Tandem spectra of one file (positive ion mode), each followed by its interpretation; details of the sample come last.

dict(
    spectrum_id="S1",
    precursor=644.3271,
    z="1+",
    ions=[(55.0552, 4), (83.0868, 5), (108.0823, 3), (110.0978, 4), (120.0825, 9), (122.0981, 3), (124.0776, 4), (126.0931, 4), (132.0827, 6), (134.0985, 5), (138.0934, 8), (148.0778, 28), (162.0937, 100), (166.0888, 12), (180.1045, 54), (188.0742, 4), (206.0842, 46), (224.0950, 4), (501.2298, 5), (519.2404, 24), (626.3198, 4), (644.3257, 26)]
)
No confident match or formula. RT = 5.6 min

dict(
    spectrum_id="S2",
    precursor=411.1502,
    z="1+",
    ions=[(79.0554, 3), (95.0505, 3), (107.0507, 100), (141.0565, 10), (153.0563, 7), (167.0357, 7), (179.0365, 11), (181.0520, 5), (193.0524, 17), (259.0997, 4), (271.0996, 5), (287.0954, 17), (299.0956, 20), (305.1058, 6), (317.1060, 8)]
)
Unknown. RT = 6.0 min

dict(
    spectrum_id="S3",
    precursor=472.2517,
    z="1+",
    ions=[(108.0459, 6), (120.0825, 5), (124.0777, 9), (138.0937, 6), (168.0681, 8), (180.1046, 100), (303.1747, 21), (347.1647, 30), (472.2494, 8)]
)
No annotation. RT = 5.1 min

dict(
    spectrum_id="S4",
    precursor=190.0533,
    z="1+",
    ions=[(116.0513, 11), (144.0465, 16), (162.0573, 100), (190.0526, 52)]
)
Likely formula C7H11NO3S ([M+H]+, ion C7H12NO3S+). Class: Carboxylic acids and derivatives. Confidence 0.97. RT = 4.6 min.
Possible structures for C7H11NO3S [M+H]+ (probability): 0.11 CC(NC1CCSC1=O)C(=O)O; 0.10 CC1(C)SCC(C(=O)O)N1C=O; 0.05 3-[formyl(methyl)amino]thiolane-3-carboxylic acid, CN(C=O)C1(C(=O)O)CCSC1; 0.04 3-formyl-5,5-dimethyl-1,3-thiazolidine-4-carboxylic acid, CC1(C)SCN(C=O)C1C(=O)O; 0.04 6,6-dimethyl-5-oxothiomorpholine-3-carboxylic acid, CC1(C)SCC(C(=O)O)NC1=O; 0.66 not listed
Peaks: 162.0573 C6H12NO2S+ (CO lost); 190.0526 C7H12NO3S+ precursor

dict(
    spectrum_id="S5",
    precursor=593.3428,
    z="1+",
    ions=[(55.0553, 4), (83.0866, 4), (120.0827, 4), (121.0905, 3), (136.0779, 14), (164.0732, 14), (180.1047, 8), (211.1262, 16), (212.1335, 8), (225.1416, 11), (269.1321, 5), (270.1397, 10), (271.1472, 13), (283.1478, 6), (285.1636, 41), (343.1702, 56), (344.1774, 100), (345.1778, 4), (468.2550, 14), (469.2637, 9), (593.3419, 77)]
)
Unassigned. RT = 5.4 min

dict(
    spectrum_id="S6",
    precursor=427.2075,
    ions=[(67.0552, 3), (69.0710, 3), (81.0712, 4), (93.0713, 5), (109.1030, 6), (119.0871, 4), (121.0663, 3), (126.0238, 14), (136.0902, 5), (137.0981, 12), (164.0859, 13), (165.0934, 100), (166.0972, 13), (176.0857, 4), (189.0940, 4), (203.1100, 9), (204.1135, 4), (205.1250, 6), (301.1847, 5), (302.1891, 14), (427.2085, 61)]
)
Unknown. RT = 5.5 min

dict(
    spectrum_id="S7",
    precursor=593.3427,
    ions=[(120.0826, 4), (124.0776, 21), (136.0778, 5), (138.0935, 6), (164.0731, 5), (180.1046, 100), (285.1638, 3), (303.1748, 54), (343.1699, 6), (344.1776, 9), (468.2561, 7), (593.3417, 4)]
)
No confident match or formula. RT = 6.2 min

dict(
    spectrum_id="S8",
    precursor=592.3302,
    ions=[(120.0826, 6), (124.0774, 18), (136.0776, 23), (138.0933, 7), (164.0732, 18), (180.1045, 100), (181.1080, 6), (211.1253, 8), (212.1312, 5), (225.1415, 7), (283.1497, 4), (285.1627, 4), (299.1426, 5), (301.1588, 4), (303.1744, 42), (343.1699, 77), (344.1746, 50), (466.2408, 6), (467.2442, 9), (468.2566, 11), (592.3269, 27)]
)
Unassigned. RT = 6.1 min

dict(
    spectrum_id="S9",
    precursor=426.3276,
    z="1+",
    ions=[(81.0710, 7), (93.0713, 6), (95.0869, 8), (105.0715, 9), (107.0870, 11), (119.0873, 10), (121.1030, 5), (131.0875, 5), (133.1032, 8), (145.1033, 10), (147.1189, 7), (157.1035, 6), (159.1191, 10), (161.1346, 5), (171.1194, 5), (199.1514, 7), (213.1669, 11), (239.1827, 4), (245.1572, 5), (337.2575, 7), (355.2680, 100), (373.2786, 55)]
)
Not annotated. RT = 6.2 min

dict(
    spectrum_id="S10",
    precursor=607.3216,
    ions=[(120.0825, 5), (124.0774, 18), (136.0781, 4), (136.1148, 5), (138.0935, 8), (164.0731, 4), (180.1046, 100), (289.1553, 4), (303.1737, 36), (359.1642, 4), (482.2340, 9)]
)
No confident match or formula. RT = 5.5 min

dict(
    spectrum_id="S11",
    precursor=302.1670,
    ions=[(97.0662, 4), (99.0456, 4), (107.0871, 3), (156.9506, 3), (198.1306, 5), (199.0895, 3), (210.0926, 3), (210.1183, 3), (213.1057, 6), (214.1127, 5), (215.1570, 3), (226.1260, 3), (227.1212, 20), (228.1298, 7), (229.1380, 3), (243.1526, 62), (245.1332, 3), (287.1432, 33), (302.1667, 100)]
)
Unknown. RT = 5.7 min

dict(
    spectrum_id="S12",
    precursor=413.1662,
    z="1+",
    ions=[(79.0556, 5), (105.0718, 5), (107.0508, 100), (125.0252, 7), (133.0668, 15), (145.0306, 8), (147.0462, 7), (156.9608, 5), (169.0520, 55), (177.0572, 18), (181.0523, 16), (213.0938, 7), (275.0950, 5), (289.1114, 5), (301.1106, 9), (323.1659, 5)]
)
Not annotated. RT = 4.8 min

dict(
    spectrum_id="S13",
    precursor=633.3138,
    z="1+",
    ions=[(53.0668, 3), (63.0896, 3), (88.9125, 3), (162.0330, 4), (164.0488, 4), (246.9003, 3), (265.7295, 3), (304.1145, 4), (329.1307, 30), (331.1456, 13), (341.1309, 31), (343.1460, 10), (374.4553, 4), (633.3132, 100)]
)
No annotation. RT = 6.2 min

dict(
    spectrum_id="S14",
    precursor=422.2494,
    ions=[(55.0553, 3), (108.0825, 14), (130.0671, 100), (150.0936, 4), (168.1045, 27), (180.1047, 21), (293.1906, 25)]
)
No annotation. RT = 5.9 min

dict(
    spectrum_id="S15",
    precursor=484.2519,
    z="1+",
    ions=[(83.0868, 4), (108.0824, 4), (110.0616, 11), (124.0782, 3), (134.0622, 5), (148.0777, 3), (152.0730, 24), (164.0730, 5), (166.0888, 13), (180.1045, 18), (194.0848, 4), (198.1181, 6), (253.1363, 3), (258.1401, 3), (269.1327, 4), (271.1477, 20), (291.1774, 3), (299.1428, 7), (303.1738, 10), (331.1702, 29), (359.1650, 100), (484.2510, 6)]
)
No confident match or formula. RT = 5.3 min

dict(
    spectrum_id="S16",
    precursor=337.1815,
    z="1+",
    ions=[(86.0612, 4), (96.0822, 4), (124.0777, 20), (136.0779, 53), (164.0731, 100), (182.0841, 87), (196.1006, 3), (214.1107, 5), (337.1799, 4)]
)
Not annotated. RT = 4.6 min

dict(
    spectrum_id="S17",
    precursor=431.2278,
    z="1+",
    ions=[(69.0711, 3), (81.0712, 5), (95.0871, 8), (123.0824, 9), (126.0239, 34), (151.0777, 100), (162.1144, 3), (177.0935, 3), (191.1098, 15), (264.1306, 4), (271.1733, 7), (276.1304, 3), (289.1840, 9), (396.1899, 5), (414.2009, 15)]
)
Unknown. RT = 5.3 min

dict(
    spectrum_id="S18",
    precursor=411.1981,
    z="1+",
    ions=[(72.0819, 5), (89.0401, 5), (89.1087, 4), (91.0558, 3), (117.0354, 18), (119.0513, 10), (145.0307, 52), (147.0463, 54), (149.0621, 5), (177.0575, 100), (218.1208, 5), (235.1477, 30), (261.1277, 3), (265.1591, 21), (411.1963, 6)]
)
Unassigned. RT = 4.8 min

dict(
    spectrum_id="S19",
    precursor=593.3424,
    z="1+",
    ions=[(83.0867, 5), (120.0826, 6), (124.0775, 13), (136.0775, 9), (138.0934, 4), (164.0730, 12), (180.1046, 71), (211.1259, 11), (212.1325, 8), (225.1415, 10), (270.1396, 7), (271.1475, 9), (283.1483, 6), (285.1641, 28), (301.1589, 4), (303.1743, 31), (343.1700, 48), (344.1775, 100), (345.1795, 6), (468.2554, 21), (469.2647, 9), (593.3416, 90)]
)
No confident match or formula. RT = 6.0 min

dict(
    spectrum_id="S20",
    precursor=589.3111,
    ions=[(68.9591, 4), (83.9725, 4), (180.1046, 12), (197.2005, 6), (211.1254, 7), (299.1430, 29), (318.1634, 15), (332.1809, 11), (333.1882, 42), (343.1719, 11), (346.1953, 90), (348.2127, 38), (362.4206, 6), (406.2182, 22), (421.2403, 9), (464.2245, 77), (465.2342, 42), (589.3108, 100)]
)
Not annotated. RT = 5.5 min

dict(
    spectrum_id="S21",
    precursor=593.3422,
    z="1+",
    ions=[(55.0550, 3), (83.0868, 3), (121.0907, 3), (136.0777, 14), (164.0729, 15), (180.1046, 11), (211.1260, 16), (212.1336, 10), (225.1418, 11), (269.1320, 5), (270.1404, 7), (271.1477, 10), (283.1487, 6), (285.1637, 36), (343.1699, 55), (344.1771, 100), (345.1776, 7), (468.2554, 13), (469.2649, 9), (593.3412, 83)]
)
No annotation. RT = 5.7 min

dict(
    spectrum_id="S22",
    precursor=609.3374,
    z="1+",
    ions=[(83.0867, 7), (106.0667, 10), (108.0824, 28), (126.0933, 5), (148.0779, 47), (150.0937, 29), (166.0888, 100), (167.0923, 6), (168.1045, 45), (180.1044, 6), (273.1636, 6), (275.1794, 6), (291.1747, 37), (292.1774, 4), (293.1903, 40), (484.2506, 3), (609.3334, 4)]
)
Unassigned. RT = 5.6 min

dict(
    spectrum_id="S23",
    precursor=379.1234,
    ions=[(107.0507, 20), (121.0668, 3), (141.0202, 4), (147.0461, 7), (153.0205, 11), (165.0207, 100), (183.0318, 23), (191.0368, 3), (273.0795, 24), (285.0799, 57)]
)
No confident match or formula. RT = 6.1 min

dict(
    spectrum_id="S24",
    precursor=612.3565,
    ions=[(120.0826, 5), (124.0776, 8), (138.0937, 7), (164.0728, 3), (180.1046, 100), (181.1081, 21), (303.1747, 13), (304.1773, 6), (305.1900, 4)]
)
No annotation. RT = 5.4 min

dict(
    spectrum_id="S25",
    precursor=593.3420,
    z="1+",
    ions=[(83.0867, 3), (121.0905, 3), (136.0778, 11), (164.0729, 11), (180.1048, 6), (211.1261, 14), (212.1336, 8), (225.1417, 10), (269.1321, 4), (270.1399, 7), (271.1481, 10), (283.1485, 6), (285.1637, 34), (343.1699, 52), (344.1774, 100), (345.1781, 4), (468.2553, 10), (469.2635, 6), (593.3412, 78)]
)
Not annotated. RT = 5.7 min

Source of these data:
Organism or sample type: Mus musculus
Instrument: Q Exactive
Study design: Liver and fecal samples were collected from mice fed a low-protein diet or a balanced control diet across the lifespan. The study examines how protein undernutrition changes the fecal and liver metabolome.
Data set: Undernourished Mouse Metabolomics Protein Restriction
